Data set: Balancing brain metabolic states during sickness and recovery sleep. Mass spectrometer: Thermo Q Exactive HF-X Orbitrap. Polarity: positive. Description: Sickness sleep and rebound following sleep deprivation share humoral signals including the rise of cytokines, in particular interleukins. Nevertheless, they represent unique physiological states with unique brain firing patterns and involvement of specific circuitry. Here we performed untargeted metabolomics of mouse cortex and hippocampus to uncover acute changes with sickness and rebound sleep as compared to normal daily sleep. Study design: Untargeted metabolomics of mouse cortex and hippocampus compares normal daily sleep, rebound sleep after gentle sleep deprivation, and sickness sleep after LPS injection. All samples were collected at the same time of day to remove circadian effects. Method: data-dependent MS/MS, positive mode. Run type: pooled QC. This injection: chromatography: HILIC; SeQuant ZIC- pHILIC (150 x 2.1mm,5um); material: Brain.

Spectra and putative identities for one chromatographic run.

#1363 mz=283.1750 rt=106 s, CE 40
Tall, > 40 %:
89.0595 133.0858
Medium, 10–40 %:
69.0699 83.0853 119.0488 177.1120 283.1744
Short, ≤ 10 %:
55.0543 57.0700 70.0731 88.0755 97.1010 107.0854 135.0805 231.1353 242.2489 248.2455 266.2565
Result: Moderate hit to Hexaethylene glycol, OCCOCCOCCOCCOCCOCCO; C12H26O7 as [M+H]+. The formula is firmer than the structure. (Organic oxygen compounds > Organooxygen compounds).
Assigned peaks: m/z 89.0595 C4H9O2+ | m/z 133.0858 C6H13O3+ | m/z 177.1120 C8H17O4+ | m/z 283.1744 C12H27O7+ (precursor)

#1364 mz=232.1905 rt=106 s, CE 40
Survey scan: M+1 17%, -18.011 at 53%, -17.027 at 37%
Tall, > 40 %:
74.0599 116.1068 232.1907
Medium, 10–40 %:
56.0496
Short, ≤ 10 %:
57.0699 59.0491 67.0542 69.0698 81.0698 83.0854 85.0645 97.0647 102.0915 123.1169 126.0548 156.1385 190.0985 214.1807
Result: Ion formula C12H26NO3+; adduct and structure open. (p = 0.97).
Assigned peaks: m/z 56.0496 C3H6N+ | m/z 69.0698 C5H9+ | m/z 74.0599 C3H8NO+ | m/z 83.0854 C6H11+ | m/z 85.0645 C5H9O+ | m/z 97.0647 C6H9O+ | m/z 102.0915 C5H12NO+ | m/z 116.1068 C6H14NO+ | m/z 123.1169 C9H15+ | m/z 232.1907 C12H26NO3+ (precursor)

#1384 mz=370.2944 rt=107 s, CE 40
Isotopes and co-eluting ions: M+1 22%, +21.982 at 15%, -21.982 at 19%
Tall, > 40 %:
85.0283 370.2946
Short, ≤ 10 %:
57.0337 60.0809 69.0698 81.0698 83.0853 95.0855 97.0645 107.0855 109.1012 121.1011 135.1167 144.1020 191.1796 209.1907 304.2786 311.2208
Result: [M+H]+ of CAR 14:1, C21H39NO4 (rule-based lipid annotation).
Assigned peaks: m/z 60.0809 C3H10N+ | m/z 85.0283 C4H5O2+ | m/z 311.2208 C18H31O4+ loss of C3H9N | m/z 370.2946 C21H40NO4+ (precursor)

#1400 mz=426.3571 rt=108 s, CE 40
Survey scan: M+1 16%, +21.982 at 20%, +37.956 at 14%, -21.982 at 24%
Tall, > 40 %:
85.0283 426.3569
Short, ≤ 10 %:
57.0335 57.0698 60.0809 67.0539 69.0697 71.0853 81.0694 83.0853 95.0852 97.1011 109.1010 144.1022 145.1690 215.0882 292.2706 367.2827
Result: Ion formula C25H48NO4+; adduct and structure open. Class: Fatty Acyls. (p = 1.00).
Assigned peaks: m/z 60.0809 C3H10N+ | m/z 85.0283 C4H5O2+ | m/z 426.3569 C25H48NO4+ (precursor)

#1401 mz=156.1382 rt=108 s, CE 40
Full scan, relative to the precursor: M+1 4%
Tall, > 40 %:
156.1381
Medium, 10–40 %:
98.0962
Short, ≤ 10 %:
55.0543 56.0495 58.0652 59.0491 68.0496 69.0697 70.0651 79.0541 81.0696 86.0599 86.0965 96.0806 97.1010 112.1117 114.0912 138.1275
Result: Ion formula C9H18NO+; adduct and structure open. Possibly formed in the source. (p = 0.99).
Assigned peaks: m/z 55.0543 C4H7+ | m/z 56.0495 C3H6N+ | m/z 58.0652 C3H8N+ loss of C6H10O | m/z 59.0491 C3H7O+ loss of C6H11N | m/z 68.0496 C4H6N+ loss of C5H12O | m/z 69.0697 C5H9+ loss of C4H9NO | m/z 70.0651 C4H8N+ loss of C5H10O | m/z 79.0541 C6H7+ loss of C3H11NO | m/z 81.0696 C6H9+ loss of C3H9NO | m/z 86.0599 C4H8NO+ loss of C5H10 | m/z 86.0965 C5H12N+ loss of C4H6O | m/z 96.0806 C6H10N+ loss of C3H8O | m/z 97.1010 C7H13+ loss of C2H5NO | m/z 98.0962 C6H12N+ loss of C3H6O | m/z 112.1117 C7H14N+ loss of C2H4O | m/z 114.0912 C6H12NO+ loss of C3H6 | m/z 138.1275 C9H16N+ loss of H2O | m/z 156.1381 C9H18NO+ (precursor)

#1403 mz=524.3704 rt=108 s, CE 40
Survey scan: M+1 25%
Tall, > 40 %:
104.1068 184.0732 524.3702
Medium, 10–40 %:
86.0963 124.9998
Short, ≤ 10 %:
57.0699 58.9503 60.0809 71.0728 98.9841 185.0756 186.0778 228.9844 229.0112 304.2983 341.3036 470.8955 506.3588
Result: [M+H]+ of LPC 18:0, C26H54NO7P (rule-based lipid annotation).
Assigned peaks: m/z 60.0809 C3H10N+ | m/z 86.0963 C5H12N+ | m/z 104.1068 C5H14NO+ | m/z 124.9998 C2H6O4P+ | m/z 184.0732 C5H15NO4P+ | m/z 506.3588 C26H53NO6P+ loss of H2O | m/z 524.3702 C26H55NO7P+ (precursor)

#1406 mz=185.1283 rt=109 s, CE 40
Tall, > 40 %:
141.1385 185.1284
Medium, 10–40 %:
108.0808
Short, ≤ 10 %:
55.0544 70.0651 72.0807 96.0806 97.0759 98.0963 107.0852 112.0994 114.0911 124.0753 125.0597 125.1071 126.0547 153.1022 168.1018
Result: Ion formula C9H17N2O2+; adduct and structure open. (p = 0.95).
Assigned peaks: m/z 55.0544 C4H7+ | m/z 70.0651 C4H8N+ | m/z 72.0807 C4H10N+ | m/z 96.0806 C6H10N+ loss of C3H7NO2 | m/z 97.0759 C5H9N2+ loss of C4H8O2 | m/z 98.0963 C6H12N+ loss of C3H5NO2 | m/z 107.0852 C8H11+ loss of CH6N2O2 | m/z 108.0808 C7H10N+ loss of C2H7NO2 | m/z 114.0911 C6H12NO+ loss of C3H5NO | m/z 124.0753 C7H10NO+ loss of C2H7NO | m/z 125.0597 C7H9O2+ loss of C2H8N2 | m/z 125.1071 C7H13N2+ loss of C2H4O2 | m/z 126.0547 C6H8NO2+ loss of C3H9N | m/z 141.1385 C8H17N2+ loss of CO2 | m/z 153.1022 C8H13N2O+ loss of CH4O | m/z 168.1018 C9H14NO2+ loss of NH3 | m/z 185.1284 C9H17N2O2+ (precursor)

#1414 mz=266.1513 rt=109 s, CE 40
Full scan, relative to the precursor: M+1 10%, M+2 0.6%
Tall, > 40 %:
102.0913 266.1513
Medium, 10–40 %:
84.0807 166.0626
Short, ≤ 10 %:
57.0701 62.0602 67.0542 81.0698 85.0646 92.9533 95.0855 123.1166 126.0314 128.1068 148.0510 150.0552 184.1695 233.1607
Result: Ion formula C13H25KNO2+; adduct and structure open. Another ion of the same compound would help confirm this. (p = 0.95).
Assigned peaks: m/z 81.0698 C6H9+ | m/z 84.0807 C5H10N+ | m/z 85.0646 C5H9O+ | m/z 102.0913 C5H12NO+ | m/z 123.1166 C9H15+ | m/z 126.0314 C4H9KNO+ | m/z 128.1068 C7H14NO+ | m/z 166.0626 C7H13KNO+ | m/z 184.1695 C11H22NO+ loss of C2H3KO | m/z 266.1513 C13H25KNO2+ (precursor)

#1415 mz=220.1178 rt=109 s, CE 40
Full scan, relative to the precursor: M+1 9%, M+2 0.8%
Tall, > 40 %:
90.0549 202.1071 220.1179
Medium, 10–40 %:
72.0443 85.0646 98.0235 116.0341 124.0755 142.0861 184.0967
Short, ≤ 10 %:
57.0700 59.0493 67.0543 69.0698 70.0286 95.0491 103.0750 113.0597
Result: Ion C9H18NO5+, likely [M+H]+ of C9H17NO5; structure open. (p = 1.00).
Assigned peaks: m/z 57.0700 C4H9+ | m/z 59.0493 C3H7O+ | m/z 67.0543 C5H7+ | m/z 69.0698 C5H9+ | m/z 72.0443 C3H6NO+ | m/z 85.0646 C5H9O+ | m/z 90.0549 C3H8NO2+ | m/z 95.0491 C6H7O+ | m/z 98.0235 C4H4NO2+ | m/z 103.0750 C5H11O2+ | m/z 113.0597 C6H9O2+ | m/z 116.0341 C4H6NO3+ | m/z 124.0755 C7H10NO+ loss of C2H8O4 | m/z 142.0861 C7H12NO2+ loss of C2H6O3 | m/z 184.0967 C9H14NO3+ loss of 2 H2O | m/z 202.1071 C9H16NO4+ loss of H2O | m/z 220.1179 C9H18NO5+ (precursor)
Possible structures for C9H17NO5 [M+H]+ (probability): pantothenic acid, CC(C)(CO)C(O)C(=O)NCCC(=O)O: 0.43 | other: 0.57

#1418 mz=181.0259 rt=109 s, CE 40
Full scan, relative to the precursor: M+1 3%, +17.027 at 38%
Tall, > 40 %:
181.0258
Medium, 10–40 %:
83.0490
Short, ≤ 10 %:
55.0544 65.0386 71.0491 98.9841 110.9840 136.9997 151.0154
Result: Ion formula C5H10O5P+; adduct and structure open. (p = 0.96).
Assigned peaks: m/z 55.0544 C4H7+ | m/z 65.0386 C5H5+ | m/z 71.0491 C4H7O+ | m/z 83.0490 C5H7O+ loss of H3PO4 | m/z 98.9841 H4O4P+ loss of C5H6O | m/z 110.9840 CH4O4P+ loss of C4H6O | m/z 151.0154 C4H8O4P+ loss of CH2O | m/z 181.0258 C5H10O5P+ (precursor)

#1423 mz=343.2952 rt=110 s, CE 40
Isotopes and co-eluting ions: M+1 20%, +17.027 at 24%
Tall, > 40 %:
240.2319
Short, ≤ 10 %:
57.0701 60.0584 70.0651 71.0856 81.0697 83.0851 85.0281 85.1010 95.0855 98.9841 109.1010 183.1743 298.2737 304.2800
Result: Level 2: Lauramidopropyl betaine | C19H38N2O3 | [M+H]+ | CCCCCCCCCCCC(=O)NCCC[N+](C)(C)CC(=O)[O-] Chain, branch and double-bond positions are not determined. Class: Carboxylic acids and derivatives.
Assigned peaks: m/z 57.0701 C4H9+ | m/z 71.0856 C5H11+ | m/z 81.0697 C6H9+ | m/z 83.0851 C6H11+ | m/z 85.1010 C6H13+ | m/z 95.0855 C7H11+ | m/z 109.1010 C8H13+ | m/z 183.1743 C12H23O+ | m/z 240.2319 C15H30NO+

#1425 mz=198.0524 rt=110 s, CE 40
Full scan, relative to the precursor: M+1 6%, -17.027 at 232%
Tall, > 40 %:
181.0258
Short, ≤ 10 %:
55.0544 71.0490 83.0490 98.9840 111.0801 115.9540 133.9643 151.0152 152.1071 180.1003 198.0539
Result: Ion formula C5H13NO5P+; adduct and structure open. (p = 0.99).
Assigned peaks: m/z 83.0490 C5H7O+ | m/z 181.0258 C5H10O5P+ loss of NH3 | m/z 198.0539 C5H13NO5P+ (precursor)
Possible structures for C5H9O5P [M+NH4]+ (probability): O=P12OCC(CO)(CO1)CO2: 0.22 | other: 0.78
